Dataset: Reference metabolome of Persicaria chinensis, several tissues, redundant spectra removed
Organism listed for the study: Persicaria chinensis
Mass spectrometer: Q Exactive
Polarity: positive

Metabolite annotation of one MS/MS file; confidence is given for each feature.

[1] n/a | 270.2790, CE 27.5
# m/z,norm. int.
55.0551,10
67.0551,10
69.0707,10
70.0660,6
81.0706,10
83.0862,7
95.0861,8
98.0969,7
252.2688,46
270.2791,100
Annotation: Ion C17H36NO+, likely [M+H]+ of C17H35NO; structure open. (p = 0.94).
Peaks:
- 55.0551 C4H7+
- 67.0551 C5H7+
- 69.0707 C5H9+
- 70.0660 C4H8N+
- 81.0706 C6H9+
- 83.0862 C6H11+
- 95.0861 C7H11+
- 98.0969 C6H12N+
- 252.2688 C17H34N+ (H2O lost)
- 270.2791 C17H36NO+ precursor

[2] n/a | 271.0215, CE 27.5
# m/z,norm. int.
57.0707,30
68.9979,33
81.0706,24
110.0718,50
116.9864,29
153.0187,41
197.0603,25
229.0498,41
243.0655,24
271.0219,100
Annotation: Unassigned.

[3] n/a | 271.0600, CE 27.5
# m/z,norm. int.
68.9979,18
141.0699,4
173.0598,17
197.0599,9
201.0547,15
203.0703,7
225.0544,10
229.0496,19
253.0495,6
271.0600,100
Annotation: Ion formula C15H11O5+; adduct and structure open. (p = 1.00).
Peaks:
- 68.9979 C3HO2+
- 141.0699 C11H9+
- 173.0598 C11H9O2+ (C4H2O3 lost)
- 197.0599 C13H9O2+ (C2H2O3 lost)
- 201.0547 C12H9O3+ (C3H2O2 lost)
- 225.0544 C14H9O3+ (CH2O2 lost)
- 229.0496 C13H9O4+ (C2H2O lost)
- 253.0495 C15H9O4+ (H2O lost)
- 271.0600 C15H11O5+ precursor

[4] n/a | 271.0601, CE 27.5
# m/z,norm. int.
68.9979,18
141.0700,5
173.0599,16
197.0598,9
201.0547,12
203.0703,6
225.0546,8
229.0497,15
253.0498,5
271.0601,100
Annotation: Ion formula C15H11O5+; adduct and structure open. (p = 1.00).
Peaks:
- 68.9979 C3HO2+
- 141.0700 C11H9+
- 173.0599 C11H9O2+ (C4H2O3 lost)
- 197.0598 C13H9O2+ (C2H2O3 lost)
- 201.0547 C12H9O3+ (C3H2O2 lost)
- 225.0546 C14H9O3+ (CH2O2 lost)
- 229.0497 C13H9O4+ (C2H2O lost)
- 253.0498 C15H9O4+ (H2O lost)
- 271.0601 C15H11O5+ precursor

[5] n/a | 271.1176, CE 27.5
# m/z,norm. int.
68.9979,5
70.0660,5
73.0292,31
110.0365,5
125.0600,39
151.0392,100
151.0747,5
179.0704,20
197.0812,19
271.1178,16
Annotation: Ion C13H19O6+, likely [M+H]+ of C13H18O6; structure open. Likely class: Organooxygen compounds. (p = 0.96).
Structure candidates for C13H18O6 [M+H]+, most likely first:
- COc1cc(C(=O)CCOCC(O)CO)ccc1O (in silico), p=18%
- something else, p=82%
Peaks:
- 68.9979 C3HO2+
- 73.0292 C3H5O2+
- 125.0600 C7H9O2+
- 151.0392 C8H7O3+
- 151.0747 C9H11O2+
- 179.0704 C10H11O3+ (C3H8O3 lost)
- 197.0812 C10H13O4+ (C3H6O2 lost)
- 271.1178 C13H19O6+ precursor

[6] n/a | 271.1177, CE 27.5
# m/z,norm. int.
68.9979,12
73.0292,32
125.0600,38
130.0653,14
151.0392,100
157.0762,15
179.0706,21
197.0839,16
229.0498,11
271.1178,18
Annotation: Ion C13H19O6+, likely [M+H]+ of C13H18O6; structure open. (p = 0.92).
Structure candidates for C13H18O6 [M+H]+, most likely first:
- COc1cc(C(=O)CCOCC(O)CO)ccc1O (in silico), p=18%
- something else, p=82%
Peaks:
- 68.9979 C3HO2+
- 73.0292 C3H5O2+
- 125.0600 C7H9O2+
- 151.0392 C8H7O3+
- 179.0706 C10H11O3+ (C3H8O3 lost)
- 271.1178 C13H19O6+ precursor

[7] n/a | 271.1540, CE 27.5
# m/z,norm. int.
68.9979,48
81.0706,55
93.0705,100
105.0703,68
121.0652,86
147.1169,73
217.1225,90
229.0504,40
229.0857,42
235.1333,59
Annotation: Ion formula C14H23O5+; adduct and structure open. (p = 0.99).
Peaks:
- 68.9979 C3HO2+
- 81.0706 C6H9+
- 93.0705 C7H9+
- 105.0703 C8H9+
- 121.0652 C8H9O+
- 147.1169 C11H15+
- 217.1225 C14H17O2+ (3 H2O lost)
- 235.1333 C14H19O3+ (2 H2O lost)

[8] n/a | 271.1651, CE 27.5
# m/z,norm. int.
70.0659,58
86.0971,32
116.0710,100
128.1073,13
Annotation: Ion C13H23N2O4+, likely [M+H]+ of C13H22N2O4; structure open. Likely class: Carboxylic acids and derivatives. (p = 0.99).
Structure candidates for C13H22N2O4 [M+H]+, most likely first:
- CC(=O)NC(CC(C)C)C(=O)N1CCCC1C(=O)O, p=10%
- CCC(C)C(NC(C)=O)C(=O)N1CCCC1C(=O)O (in silico), p=7%
- something else, p=83%
Peaks:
- 70.0659 C4H8N+
- 86.0971 C5H12N+
- 116.0710 C5H10NO2+
- 128.1073 C7H14NO+

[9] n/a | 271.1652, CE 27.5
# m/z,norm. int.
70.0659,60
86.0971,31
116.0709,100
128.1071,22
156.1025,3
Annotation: Ion C13H23N2O4+, likely [M+H]+ of C13H22N2O4; structure open. Likely class: Carboxylic acids and derivatives. (p = 0.99).
Structure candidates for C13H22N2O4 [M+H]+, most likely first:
- CC(=O)NC(CC(C)C)C(=O)N1CCCC1C(=O)O, p=10%
- CCC(C)C(NC(C)=O)C(=O)N1CCCC1C(=O)O (in silico), p=7%
- something else, p=83%
Peaks:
- 70.0659 C4H8N+
- 86.0971 C5H12N+
- 116.0709 C5H10NO2+
- 128.1071 C7H14NO+

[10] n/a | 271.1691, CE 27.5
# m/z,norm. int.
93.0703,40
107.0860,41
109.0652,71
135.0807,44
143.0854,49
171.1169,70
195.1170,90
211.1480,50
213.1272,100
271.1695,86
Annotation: Ion formula C18H23O2+; adduct and structure open. (p = 0.99).
Peaks:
- 93.0703 C7H9+
- 107.0860 C8H11+
- 109.0652 C7H9O+
- 135.0807 C9H11O+
- 143.0854 C11H11+
- 171.1169 C13H15+
- 195.1170 C15H15+ (C3H8O2 lost)
- 211.1480 C16H19+ (C2H4O2 lost)
- 213.1272 C15H17O+ (C3H6O lost)
- 271.1695 C18H23O2+ precursor

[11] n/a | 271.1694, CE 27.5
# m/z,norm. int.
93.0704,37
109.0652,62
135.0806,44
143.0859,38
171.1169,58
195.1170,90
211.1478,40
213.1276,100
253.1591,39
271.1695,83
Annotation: Ion formula C18H23O2+; adduct and structure open. (p = 0.99).
Peaks:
- 93.0704 C7H9+
- 109.0652 C7H9O+
- 135.0806 C9H11O+
- 143.0859 C11H11+
- 171.1169 C13H15+
- 195.1170 C15H15+ (C3H8O2 lost)
- 211.1478 C16H19+ (C2H4O2 lost)
- 213.1276 C15H17O+ (C3H6O lost)
- 253.1591 C18H21O+ (H2O lost)
- 271.1695 C18H23O2+ precursor

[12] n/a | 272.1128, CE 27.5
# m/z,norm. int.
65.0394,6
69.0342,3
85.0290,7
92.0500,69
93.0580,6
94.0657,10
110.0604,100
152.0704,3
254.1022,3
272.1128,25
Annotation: Ion C12H18NO6+, likely [M+H]+ of C12H17NO6; structure open. (p = 0.98).
Peaks:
- 65.0394 C5H5+
- 85.0290 C4H5O2+
- 92.0500 C6H6N+
- 94.0657 C6H8N+
- 110.0604 C6H8NO+
- 272.1128 C12H18NO6+ precursor

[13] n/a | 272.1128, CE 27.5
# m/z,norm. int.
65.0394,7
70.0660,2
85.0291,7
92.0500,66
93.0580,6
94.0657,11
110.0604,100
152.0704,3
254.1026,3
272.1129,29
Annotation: Ion C12H18NO6+, likely [M+H]+ of C12H17NO6; structure open. (p = 0.98).
Peaks:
- 65.0394 C5H5+
- 85.0291 C4H5O2+
- 92.0500 C6H6N+
- 94.0657 C6H8N+
- 110.0604 C6H8NO+
- 272.1129 C12H18NO6+ precursor

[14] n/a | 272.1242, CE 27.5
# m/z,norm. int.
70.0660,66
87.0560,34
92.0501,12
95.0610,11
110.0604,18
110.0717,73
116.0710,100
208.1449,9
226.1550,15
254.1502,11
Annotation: Ion C11H18N3O5+, likely [M+H]+ of C11H17N3O5; structure open. Likely class: Carboxylic acids and derivatives. (p = 1.00).
Structure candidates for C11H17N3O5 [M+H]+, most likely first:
- CC(=O)NC(CC(N)=O)C(=O)N1CCCC1C(=O)O (in silico), p=19%
- something else, p=81%
Peaks:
- 70.0660 C4H8N+
- 87.0560 C3H7N2O+
- 92.0501 C6H6N+
- 95.0610 C5H7N2+
- 110.0604 C6H8NO+
- 110.0717 C5H8N3+
- 116.0710 C5H10NO2+

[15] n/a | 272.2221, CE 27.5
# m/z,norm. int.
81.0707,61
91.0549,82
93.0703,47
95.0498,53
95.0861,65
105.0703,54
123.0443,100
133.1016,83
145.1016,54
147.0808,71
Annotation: Ion formula C15H30NO3+; adduct and structure open. (p = 0.99).
Peaks:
- 81.0707 C6H9+
- 91.0549 C7H7+
- 93.0703 C7H9+
- 95.0498 C6H7O+
- 95.0861 C7H11+
- 105.0703 C8H9+
- 123.0443 C7H7O2+
- 133.1016 C10H13+
- 145.1016 C11H13+
- 147.0808 C10H11O+

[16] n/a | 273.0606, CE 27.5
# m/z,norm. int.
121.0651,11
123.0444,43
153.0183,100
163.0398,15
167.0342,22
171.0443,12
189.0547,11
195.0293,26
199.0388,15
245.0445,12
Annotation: Ion C11H13O8+, likely [M+H]+ of C11H12O8; structure open. (p = 0.96).
Peaks:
- 121.0651 C8H9O+
- 123.0444 C7H7O2+
- 153.0183 C7H5O4+
- 163.0398 C9H7O3+
- 167.0342 C8H7O4+
- 195.0293 C9H7O5+ (C2H6O3 lost)

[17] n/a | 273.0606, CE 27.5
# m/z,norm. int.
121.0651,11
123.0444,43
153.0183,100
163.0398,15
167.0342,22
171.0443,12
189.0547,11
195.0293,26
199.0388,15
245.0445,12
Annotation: Ion C11H13O8+, likely [M+H]+ of C11H12O8; structure open. (p = 0.96).
Peaks:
- 121.0651 C8H9O+
- 123.0444 C7H7O2+
- 153.0183 C7H5O4+
- 163.0398 C9H7O3+
- 167.0342 C8H7O4+
- 195.0293 C9H7O5+ (C2H6O3 lost)

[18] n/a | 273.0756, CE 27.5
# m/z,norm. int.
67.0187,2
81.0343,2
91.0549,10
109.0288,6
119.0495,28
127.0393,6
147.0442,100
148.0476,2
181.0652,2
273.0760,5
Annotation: Ion C15H13O5+, likely [M+H]+ of C15H12O5; structure open. Likely class: Cinnamic acids and derivatives. (p = 0.92).
Structure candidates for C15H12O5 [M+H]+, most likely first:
- 4-coumaroyltriacetic acid lactone, O=C(C=Cc1ccc(O)cc1)Cc1cc(O)cc(=O)o1, p=18%
- something else, p=82%
Peaks:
- 91.0549 C7H7+
- 109.0288 C6H5O2+
- 119.0495 C8H7O+
- 127.0393 C6H7O3+
- 147.0442 C9H7O2+
- 273.0760 C15H13O5+ precursor

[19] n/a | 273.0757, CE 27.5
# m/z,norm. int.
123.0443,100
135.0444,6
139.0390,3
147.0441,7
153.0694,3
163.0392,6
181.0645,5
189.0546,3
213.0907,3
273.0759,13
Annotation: Ion formula C15H13O5+; adduct and structure open. (p = 1.00).
Peaks:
- 123.0443 C7H7O2+
- 135.0444 C8H7O2+
- 147.0441 C9H7O2+
- 163.0392 C9H7O3+
- 181.0645 C13H9O+ (C2H4O4 lost)
- 273.0759 C15H13O5+ precursor

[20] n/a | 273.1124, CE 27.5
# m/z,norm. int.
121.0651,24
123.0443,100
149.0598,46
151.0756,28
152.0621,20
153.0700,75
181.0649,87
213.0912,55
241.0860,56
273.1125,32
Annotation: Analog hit: Rhapontigenin | COc1ccc(C=Cc2cc(O)cc(O)c2)cc1O | [M+H]+ | delta +14.0157 | +CH2. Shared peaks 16, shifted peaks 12. So [M+H]+ of C16H16O4. The formula is firmer than the structure.
Peaks:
- 121.0651 C8H9O+
- 123.0443 C7H7O2+
- 149.0598 C9H9O2+
- 151.0756 C9H11O2+
- 152.0621 C12H8+•
- 153.0700 C12H9+
- 181.0649 C13H9O+ (C3H8O3 lost)
- 213.0912 C14H13O2+ (C2H4O2 lost)
- 241.0860 C15H13O3+ (CH4O lost)
- 273.1125 C16H17O4+ precursor
